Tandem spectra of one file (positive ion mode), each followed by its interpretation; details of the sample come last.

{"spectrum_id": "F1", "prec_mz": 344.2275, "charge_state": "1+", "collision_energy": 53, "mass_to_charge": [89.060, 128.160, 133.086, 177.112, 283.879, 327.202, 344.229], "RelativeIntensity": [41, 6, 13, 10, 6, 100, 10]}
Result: [M+NH4]+ of C14H30O8: heptaethylene glycol, OCCOCCOCCOCCOCCOCCOCCO, or an isomer much like it. Class: Organooxygen compounds. Retention 249 s.
Assigned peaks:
- m/z 89.060 C4H9O2+
- m/z 133.086 C6H13O3+
- m/z 177.112 C8H17O4+
- m/z 327.202 C14H31O8+
- m/z 344.229 C14H34NO8+ precursor
Chance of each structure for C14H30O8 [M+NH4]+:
- 48% heptaethylene glycol, OCCOCCOCCOCCOCCOCCOCCO
- 52% something else

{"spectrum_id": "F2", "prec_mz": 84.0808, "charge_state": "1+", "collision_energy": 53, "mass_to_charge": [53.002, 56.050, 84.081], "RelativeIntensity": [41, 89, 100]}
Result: Ion formula C5H10N+; adduct and structure open. Possibly formed in the source. Retention 207 s.
Assigned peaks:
- m/z 56.050 C3H6N+
- m/z 84.081 C5H10N+ precursor

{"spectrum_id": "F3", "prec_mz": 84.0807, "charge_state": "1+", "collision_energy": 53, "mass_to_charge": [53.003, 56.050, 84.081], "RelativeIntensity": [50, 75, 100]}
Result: Ion formula C5H10N+; adduct and structure open. Possibly formed in the source. Retention 229 s.
Assigned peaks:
- m/z 56.050 C3H6N+
- m/z 84.081 C5H10N+ precursor

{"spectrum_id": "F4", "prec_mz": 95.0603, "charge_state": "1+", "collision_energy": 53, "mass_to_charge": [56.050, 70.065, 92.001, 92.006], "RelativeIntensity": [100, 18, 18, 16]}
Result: Ion formula C5H7N2+; adduct and structure open. Retention 262 s.
Assigned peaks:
- m/z 56.050 C3H6N+

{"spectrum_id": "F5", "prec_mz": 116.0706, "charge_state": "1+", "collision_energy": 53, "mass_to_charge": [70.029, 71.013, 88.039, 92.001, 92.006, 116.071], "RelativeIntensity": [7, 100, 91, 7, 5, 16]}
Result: C5H10NO2+; most likely C5H9NO2 as [M+H]+. No structure assigned. Retention 230 s.
Assigned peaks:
- m/z 70.029 C3H4NO+
- m/z 71.013 C3H3O2+
- m/z 88.039 C3H6NO2+
- m/z 116.071 C5H10NO2+ precursor
Chance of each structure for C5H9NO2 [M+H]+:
- 10% 3-ethoxyprop-2-enamide, CCOC=CC(N)=O
- 90% something else

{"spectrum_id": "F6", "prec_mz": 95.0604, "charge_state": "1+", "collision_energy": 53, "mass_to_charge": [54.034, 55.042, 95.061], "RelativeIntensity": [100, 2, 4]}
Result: Ion formula C5H7N2+; adduct and structure open. Retention 206 s.
Assigned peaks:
- m/z 54.034 C3H4N+
- m/z 95.061 C5H7N2+ precursor

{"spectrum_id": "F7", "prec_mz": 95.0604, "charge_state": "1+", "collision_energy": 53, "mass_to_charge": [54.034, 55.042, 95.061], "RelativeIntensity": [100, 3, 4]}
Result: Ion formula C5H7N2+; adduct and structure open. Retention 229 s.
Assigned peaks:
- m/z 54.034 C3H4N+
- m/z 95.061 C5H7N2+ precursor

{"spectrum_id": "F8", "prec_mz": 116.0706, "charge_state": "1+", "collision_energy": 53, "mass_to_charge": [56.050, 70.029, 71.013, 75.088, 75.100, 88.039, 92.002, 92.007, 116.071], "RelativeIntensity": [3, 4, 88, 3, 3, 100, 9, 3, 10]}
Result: C5H10NO2+; most likely C5H9NO2 as [M+H]+. No structure assigned. Retention 252 s.
Assigned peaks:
- m/z 71.013 C3H3O2+
- m/z 88.039 C3H6NO2+
- m/z 116.071 C5H10NO2+ precursor
Chance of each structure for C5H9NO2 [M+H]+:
- 10% 3-ethoxyprop-2-enamide, CCOC=CC(N)=O
- 90% something else

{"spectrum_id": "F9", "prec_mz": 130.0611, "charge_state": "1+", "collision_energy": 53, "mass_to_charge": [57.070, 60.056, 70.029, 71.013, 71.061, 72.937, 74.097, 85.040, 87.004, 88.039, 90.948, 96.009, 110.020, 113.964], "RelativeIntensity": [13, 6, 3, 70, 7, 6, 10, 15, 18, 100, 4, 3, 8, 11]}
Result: C4H8N3O2+; most likely C4H7N3O2 as [M+H]+. No structure assigned. Retention 239 s.
Assigned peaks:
- m/z 71.013 C3H3O2+
- m/z 71.061 C3H7N2+
- m/z 85.040 C3H5N2O+
- m/z 88.039 C3H6NO2+

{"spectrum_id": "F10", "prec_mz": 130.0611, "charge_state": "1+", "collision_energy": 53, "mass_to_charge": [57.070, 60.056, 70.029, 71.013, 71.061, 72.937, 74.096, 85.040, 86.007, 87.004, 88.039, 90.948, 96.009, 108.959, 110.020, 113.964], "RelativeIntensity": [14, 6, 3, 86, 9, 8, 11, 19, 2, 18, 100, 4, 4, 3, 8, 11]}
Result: C4H8N3O2+; most likely C4H7N3O2 as [M+H]+. No structure assigned. Retention 262 s.
Assigned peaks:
- m/z 71.013 C3H3O2+
- m/z 71.061 C3H7N2+
- m/z 85.040 C3H5N2O+
- m/z 88.039 C3H6NO2+

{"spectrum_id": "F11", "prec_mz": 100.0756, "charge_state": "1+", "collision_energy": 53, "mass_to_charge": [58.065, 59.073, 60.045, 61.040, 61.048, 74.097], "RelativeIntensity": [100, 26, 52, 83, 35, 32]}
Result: Ion formula C5H10NO+; adduct and structure open. Retention 220 s.
Assigned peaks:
- m/z 58.065 C3H8N+
- m/z 60.045 C2H6NO+

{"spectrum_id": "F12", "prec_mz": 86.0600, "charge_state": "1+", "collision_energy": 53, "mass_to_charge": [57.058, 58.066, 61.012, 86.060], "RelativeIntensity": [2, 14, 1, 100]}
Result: Ion formula C4H8NO+; adduct and structure open. Retention 232 s.
Assigned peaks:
- m/z 58.066 C3H8N+
- m/z 86.060 C4H8NO+ precursor
Chance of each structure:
- 9% 1,3-dimethylaziridin-2-one, CC1C(=O)N1C as [M+H]+
- 5% 3-ethylaziridin-2-one, CCC1NC1=O as [M+H]+
- 4% 1,1-dimethylaziridin-1-ium-2-one, C[N+]1(C)CC1=O as [M]+
- 82% something else

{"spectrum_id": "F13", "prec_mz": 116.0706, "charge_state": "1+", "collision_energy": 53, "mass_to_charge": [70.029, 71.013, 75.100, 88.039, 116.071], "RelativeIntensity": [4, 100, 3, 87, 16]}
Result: C5H10NO2+; most likely C5H9NO2 as [M+H]+. No structure assigned. Retention 207 s.
Assigned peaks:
- m/z 71.013 C3H3O2+
- m/z 88.039 C3H6NO2+
- m/z 116.071 C5H10NO2+ precursor

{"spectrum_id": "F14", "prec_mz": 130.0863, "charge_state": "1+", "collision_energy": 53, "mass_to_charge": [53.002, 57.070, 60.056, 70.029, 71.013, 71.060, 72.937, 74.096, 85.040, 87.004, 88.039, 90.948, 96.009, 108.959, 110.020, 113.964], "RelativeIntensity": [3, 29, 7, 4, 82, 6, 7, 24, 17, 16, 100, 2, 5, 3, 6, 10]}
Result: C6H12NO2+; most likely C6H11NO2 as [M+H]+. No structure assigned. Retention 229 s.
Assigned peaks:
- m/z 57.070 C4H9+
- m/z 70.029 C3H4NO+
- m/z 71.013 C3H3O2+
- m/z 74.096 C4H12N+
- m/z 88.039 C3H6NO2+
Chance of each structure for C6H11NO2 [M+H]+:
- 9% CC(C)NC(=O)C=CO (in silico)
- 3% 3-propoxyprop-2-enamide, CCCOC=CC(N)=O
- 3% 3-hydroxy-N-propylprop-2-enamide, CCCNC(=O)C=CO
- 85% something else

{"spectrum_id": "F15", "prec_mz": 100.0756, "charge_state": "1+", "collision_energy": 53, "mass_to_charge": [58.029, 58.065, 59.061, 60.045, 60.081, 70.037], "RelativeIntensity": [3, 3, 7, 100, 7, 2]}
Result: Ion formula C5H10NO+; adduct and structure open. Retention 240 s.
Assigned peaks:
- m/z 60.045 C2H6NO+

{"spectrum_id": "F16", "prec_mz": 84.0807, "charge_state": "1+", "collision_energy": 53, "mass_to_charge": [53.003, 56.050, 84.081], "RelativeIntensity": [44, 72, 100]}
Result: Ion formula C5H10N+; adduct and structure open. Retention 252 s.
Assigned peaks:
- m/z 56.050 C3H6N+
- m/z 84.081 C5H10N+ precursor
Chance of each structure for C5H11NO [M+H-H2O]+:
- 20% Isovaleramide, CC(C)CC(N)=O
- 5% N-Butylformamide, CCCCNC=O
- 75% something else

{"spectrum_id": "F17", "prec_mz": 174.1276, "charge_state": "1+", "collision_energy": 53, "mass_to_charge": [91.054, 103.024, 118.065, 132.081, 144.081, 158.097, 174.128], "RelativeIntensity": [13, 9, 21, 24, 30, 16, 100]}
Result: C12H16N+; most likely C12H15N as [M+H]+. No structure assigned. Retention 236 s.
Assigned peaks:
- m/z 91.054 C7H7+
- m/z 118.065 C8H8N+
- m/z 132.081 C9H10N+
- m/z 144.081 C10H10N+
- m/z 158.097 C11H12N+
- m/z 174.128 C12H16N+ precursor
Chance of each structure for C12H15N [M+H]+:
- 27% 2,2,4-Trimethyl-1,2-dihydroquinoline, CC1=CC(C)(C)Nc2ccccc21
- 73% something else

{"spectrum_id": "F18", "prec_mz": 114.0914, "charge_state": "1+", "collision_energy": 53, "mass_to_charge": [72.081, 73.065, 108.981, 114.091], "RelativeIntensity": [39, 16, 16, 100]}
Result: Ion formula C6H12NO+; adduct and structure open. Retention 236 s.
Assigned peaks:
- m/z 72.081 C4H10N+
- m/z 73.065 C4H9O+
- m/z 114.091 C6H12NO+ precursor

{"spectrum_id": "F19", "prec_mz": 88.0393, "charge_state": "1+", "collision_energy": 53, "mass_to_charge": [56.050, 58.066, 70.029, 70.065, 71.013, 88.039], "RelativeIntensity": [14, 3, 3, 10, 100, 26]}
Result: Ion formula C3H6NO2+; adduct and structure open. Retention 230 s.
Assigned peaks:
- m/z 71.013 C3H3O2+
- m/z 88.039 C3H6NO2+ precursor

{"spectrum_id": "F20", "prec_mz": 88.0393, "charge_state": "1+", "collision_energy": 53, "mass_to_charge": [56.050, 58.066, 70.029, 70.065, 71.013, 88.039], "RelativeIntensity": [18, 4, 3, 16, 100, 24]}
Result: Ion formula C3H6NO2+; adduct and structure open. Retention 252 s.
Assigned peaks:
- m/z 71.013 C3H3O2+
- m/z 88.039 C3H6NO2+ precursor

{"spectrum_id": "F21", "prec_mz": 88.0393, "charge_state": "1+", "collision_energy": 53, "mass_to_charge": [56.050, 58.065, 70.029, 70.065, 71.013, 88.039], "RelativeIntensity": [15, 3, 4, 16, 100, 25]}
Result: Ion formula C3H6NO2+; adduct and structure open. Retention 207 s.
Assigned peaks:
- m/z 71.013 C3H3O2+
- m/z 88.039 C3H6NO2+ precursor

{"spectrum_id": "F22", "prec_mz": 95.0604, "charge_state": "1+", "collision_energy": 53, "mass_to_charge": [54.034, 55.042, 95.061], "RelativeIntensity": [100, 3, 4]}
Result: Ion formula C5H7N2+; adduct and structure open. Retention 252 s.
Assigned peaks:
- m/z 54.034 C3H4N+
- m/z 95.061 C5H7N2+ precursor

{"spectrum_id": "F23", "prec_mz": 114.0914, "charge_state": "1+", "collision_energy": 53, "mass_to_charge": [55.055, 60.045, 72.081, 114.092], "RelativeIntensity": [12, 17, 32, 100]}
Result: Ion formula C6H12NO+; adduct and structure open. Retention 214 s.
Assigned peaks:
- m/z 55.055 C4H7+
- m/z 60.045 C2H6NO+
- m/z 72.081 C4H10N+
- m/z 114.092 C6H12NO+ precursor
Chance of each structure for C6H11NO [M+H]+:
- 9% N-acetylpyrrolidine, CC(=O)N1CCCC1
- 5% 1-(2,3-dimethylaziridin-1-yl)ethanone, CC(=O)N1C(C)C1C
- 4% N-but-3-en-2-ylacetamide, C=CC(C)NC(C)=O
- 82% something else

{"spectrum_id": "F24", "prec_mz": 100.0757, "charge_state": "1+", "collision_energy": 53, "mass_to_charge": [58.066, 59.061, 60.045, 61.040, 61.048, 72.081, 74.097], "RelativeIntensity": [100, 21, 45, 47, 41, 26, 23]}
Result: Ion formula C5H10NO+; adduct and structure open. Retention 242 s.
Assigned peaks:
- m/z 58.066 C3H8N+
- m/z 60.045 C2H6NO+
- m/z 72.081 C4H10N+

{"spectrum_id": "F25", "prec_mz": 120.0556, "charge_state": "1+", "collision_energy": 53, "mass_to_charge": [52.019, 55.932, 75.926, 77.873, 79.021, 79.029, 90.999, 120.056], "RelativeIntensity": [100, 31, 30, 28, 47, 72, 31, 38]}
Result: Ion formula C6H6N3+; adduct and structure open. Retention 243 s.
Assigned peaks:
- m/z 52.019 C3H2N+
- m/z 79.029 C4H3N2+
- m/z 120.056 C6H6N3+ precursor

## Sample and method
MS platform: Thermo Q Exactive Orbitrap
Study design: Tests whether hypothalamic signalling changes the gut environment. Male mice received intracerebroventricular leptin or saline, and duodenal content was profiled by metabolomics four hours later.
Sample: run type: blank
Data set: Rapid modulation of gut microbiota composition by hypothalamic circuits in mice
